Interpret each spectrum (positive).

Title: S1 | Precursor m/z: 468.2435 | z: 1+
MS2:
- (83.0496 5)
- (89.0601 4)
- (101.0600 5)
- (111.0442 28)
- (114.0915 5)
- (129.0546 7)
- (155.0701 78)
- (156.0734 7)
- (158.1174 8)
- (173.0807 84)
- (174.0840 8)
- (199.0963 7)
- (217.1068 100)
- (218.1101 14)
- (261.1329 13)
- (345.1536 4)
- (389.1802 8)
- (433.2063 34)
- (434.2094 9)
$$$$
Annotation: C20H38NO11+; most likely C20H34O11 as [M+NH4]+. No structure assigned. Likely class: Carboxylic acids and derivatives. Eluted at 3.4 min.
Peaks:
  83.0496 C5H7O+
  101.0600 C5H9O2+
  111.0442 C6H7O2+
  129.0546 C6H9O3+
  158.1174 C8H16NO2+
  199.0963 C10H15O4+
  217.1068 C10H17O5+
  261.1329 C12H21O6+
  389.1802 C18H29O9+ (C2H9NO2 lost)
  433.2063 C20H33O10+ (H2O + NH3 lost)
Structure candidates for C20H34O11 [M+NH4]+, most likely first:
  O=C(O)CCCCC(=O)OCCOCCOCCOCCOC(=O)CCCCC(=O)O 0.07
  O=C(CCCCC(=O)OCCOCCOC(=O)CCCCC(=O)OCCO)OCCO (in silico) 0.05
  none of these 0.88

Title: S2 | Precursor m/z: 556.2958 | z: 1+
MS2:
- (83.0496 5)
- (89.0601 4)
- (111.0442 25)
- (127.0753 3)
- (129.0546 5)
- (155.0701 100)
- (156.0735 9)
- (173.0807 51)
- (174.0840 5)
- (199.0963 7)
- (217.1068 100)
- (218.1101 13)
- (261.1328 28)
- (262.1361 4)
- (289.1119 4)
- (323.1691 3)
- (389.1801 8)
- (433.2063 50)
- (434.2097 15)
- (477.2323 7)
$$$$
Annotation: C24H46NO13+; most likely C24H42O13 as [M+NH4]+. No structure assigned. Likely class: Carboxylic acids and derivatives. Eluted at 3.5 min.
Peaks:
  83.0496 C5H7O+
  111.0442 C6H7O2+
  129.0546 C6H9O3+
  199.0963 C10H15O4+
  217.1068 C10H17O5+
  261.1328 C12H21O6+
  477.2323 C22H37O11+ (C2H9NO2 lost)
Structure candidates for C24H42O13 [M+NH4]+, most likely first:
  O=C(CCCCC(=O)OCCOCCOC(=O)CCCCC(=O)OCCOCCO)OCCOCCO (in silico) 0.18
  none of these 0.82

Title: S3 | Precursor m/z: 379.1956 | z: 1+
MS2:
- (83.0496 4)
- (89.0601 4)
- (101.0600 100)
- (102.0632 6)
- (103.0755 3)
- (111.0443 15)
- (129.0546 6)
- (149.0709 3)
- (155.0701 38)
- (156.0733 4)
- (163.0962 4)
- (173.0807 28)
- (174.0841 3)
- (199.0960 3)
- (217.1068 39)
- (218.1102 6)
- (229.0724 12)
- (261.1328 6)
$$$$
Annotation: C17H31O9+; most likely C17H30O9 as [M+H]+. No structure assigned. Eluted at 3.5 min.
Peaks:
  89.0601 C4H9O2+
  101.0600 C5H9O2+
  111.0443 C6H7O2+
  129.0546 C6H9O3+
  217.1068 C10H17O5+
  261.1328 C12H21O6+

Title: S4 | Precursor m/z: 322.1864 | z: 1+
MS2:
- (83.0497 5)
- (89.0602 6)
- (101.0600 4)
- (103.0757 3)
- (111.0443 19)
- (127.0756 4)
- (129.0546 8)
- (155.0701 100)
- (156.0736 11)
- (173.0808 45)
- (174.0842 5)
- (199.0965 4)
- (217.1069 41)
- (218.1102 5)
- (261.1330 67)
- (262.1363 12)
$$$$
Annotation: C14H28NO7+; most likely C14H24O7 as [M+NH4]+. No structure assigned. Eluted at 3.5 min.
Peaks:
  83.0497 C5H7O+
  89.0602 C4H9O2+
  111.0443 C6H7O2+
  127.0756 C7H11O2+
  129.0546 C6H9O3+
  217.1069 C10H17O5+
  261.1330 C12H21O6+ (C2H7NO lost)
Structure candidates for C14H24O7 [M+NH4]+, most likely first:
  1,4,7,10,13-pentaoxacyclononadecane-14,19-dione, O=C1CCCCC(=O)OCCOCCOCCOCCO1 0.52
  none of these 0.48

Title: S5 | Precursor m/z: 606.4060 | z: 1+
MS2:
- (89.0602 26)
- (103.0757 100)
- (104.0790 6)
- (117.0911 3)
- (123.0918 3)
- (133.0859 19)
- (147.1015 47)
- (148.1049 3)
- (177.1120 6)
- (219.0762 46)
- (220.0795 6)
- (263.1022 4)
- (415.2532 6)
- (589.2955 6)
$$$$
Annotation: The ion is C27H60NO13+. Likely class: Organooxygen compounds. Eluted at 3.6 min.
Peaks:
  89.0602 C4H9O2+
  103.0757 C5H11O2+
  133.0859 C6H13O3+
  147.1015 C7H15O3+
  177.1120 C8H17O4+
  415.2532 C18H39O10+

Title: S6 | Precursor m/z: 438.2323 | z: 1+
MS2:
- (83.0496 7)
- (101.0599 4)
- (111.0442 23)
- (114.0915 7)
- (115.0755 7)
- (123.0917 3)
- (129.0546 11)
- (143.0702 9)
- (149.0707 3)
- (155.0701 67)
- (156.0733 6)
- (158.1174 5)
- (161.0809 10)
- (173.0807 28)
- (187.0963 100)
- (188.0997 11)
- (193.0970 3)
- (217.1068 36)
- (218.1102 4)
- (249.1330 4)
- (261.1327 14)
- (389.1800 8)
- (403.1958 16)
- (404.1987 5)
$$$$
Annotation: C19H36NO10+; most likely C19H32O10 as [M+NH4]+. No structure assigned. Likely class: Carboxylic acids and derivatives. Eluted at 3.9 min.
Peaks:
  83.0496 C5H7O+
  111.0442 C6H7O2+
  115.0755 C6H11O2+
  129.0546 C6H9O3+
  143.0702 C7H11O3+
  158.1174 C8H16NO2+
  161.0809 C7H13O4+
  187.0963 C9H15O4+
  217.1068 C10H17O5+
  249.1330 C11H21O6+
  261.1327 C12H21O6+
  389.1800 C18H29O9+ (CH7NO lost)
  403.1958 C19H31O9+ (H2O + NH3 lost)

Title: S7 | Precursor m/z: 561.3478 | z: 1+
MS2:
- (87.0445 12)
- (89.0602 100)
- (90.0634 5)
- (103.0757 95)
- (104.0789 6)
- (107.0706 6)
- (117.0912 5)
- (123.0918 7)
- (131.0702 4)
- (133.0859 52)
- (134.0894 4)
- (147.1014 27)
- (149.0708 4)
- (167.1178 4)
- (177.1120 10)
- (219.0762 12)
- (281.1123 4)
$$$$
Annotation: The ion is C25H53O13+. Likely class: Organooxygen compounds. Eluted at 3.9 min.
Peaks:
  87.0445 C4H7O2+
  89.0602 C4H9O2+
  103.0757 C5H11O2+
  107.0706 C4H11O3+
  117.0912 C6H13O2+
  133.0859 C6H13O3+
  147.1014 C7H15O3+
  177.1120 C8H17O4+

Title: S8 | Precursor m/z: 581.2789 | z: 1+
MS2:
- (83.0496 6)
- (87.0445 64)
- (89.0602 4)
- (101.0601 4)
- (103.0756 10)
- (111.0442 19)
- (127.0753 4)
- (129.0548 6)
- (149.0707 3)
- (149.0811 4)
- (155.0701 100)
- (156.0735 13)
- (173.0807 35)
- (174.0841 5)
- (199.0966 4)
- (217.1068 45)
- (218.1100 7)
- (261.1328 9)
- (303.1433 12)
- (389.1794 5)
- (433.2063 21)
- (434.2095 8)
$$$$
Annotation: Unknown. Eluted at 4.1 min.

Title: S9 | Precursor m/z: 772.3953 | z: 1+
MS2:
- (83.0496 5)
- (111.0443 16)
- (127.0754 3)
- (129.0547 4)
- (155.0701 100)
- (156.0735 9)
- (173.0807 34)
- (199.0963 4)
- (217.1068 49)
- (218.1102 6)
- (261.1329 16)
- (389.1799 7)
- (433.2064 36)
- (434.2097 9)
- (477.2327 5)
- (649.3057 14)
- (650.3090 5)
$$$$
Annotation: C34H62NO18+; most likely C34H58O18 as [M+NH4]+. No structure assigned. Eluted at 4.2 min.
Peaks:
  83.0496 C5H7O+
  111.0443 C6H7O2+
  217.1068 C10H17O5+
  261.1329 C12H21O6+
  433.2064 C20H33O10+
  477.2327 C22H37O11+

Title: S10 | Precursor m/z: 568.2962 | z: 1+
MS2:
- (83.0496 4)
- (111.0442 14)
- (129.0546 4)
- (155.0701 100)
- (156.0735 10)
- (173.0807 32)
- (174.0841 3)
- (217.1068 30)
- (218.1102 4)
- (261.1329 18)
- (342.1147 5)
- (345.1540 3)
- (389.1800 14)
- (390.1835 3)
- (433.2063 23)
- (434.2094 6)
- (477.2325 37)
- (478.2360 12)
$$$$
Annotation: C25H46NO13+; most likely C25H42O13 as [M+NH4]+. No structure assigned. Eluted at 4.3 min.
Peaks:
  83.0496 C5H7O+
  111.0442 C6H7O2+
  217.1068 C10H17O5+
  261.1329 C12H21O6+
  389.1800 C18H29O9+
  433.2063 C20H33O10+
  477.2325 C22H37O11+ (C3H9NO2 lost)

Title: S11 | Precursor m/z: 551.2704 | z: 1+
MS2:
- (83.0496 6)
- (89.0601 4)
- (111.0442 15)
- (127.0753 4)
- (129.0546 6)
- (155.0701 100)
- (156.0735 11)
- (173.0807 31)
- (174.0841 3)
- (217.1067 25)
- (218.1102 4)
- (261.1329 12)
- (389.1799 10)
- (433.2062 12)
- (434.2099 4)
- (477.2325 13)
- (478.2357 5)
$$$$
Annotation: The ion is C25H43O13+. Another ion of the same compound would help confirm this. Eluted at 4.3 min.
Peaks:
  83.0496 C5H7O+
  89.0601 C4H9O2+
  111.0442 C6H7O2+
  127.0753 C7H11O2+
  129.0546 C6H9O3+
  217.1067 C10H17O5+
  261.1329 C12H21O6+
  389.1799 C18H29O9+
  433.2062 C20H33O10+
  477.2325 C22H37O11+ (C3H6O2 lost)

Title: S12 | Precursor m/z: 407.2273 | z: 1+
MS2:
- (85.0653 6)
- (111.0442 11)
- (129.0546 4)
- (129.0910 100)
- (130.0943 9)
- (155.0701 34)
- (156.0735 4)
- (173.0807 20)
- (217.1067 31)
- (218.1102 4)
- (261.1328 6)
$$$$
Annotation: C19H35O9+; most likely C19H34O9 as [M+H]+. No structure assigned. Likely class: Fatty Acyls. Eluted at 4.3 min.
Peaks:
  85.0653 C5H9O+
  111.0442 C6H7O2+
  129.0546 C6H9O3+
  129.0910 C7H13O2+
  217.1067 C10H17O5+
  261.1328 C12H21O6+

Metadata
Species: Homo sapiens
Acquired on: Q Exactive
Study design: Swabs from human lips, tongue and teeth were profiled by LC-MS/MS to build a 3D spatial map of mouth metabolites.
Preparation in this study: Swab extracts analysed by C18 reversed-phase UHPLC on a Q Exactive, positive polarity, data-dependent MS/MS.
Method: C18 RP-UHPLC, Q Exactive, positive mode
Material: mouth swab
Project: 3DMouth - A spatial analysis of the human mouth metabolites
Tags: Human, Swab, Mouth, Teeth
